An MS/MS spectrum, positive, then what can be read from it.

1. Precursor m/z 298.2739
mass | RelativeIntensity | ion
280.262 | 100 | C18H34NO+
278.247 | 36 | 
281.266 | 19 | 
81.071 | 12 | 
279.250 | 10 | 
262.250 | 10 | 
282.278 | 8 | 
123.117 | 7 | C9H15+
179.179 | 7 | C13H23+
121.101 | 6 | C9H13+
110.060 | 6 | C6H8NO+
93.069 | 5 | C7H9+
250.255 | 5 | 
296.249 | 5 | 
-> Ion formula C18H36NO2+; adduct and structure open. Confidence 0.99. tR 4.8 min.
Candidates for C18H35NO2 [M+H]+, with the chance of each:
- Cassine, CC(=O)CCCCCCCCCCC1CCC(O)C(C)N1 (7%)
- something else (93%)

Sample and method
Species: Homo sapiens
Mass spectrometer: maXis
Preparation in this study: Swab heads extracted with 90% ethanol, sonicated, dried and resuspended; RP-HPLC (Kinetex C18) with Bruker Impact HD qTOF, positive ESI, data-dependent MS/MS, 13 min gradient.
Sample: material: feces (swab extract); extract: 90% ethanol; method: RP C18 LC-MS/MS positive, maXis qTOF
Study: AMG 500 antibiotics 09222016
Tags: Fecal, American Gut, antibiotic
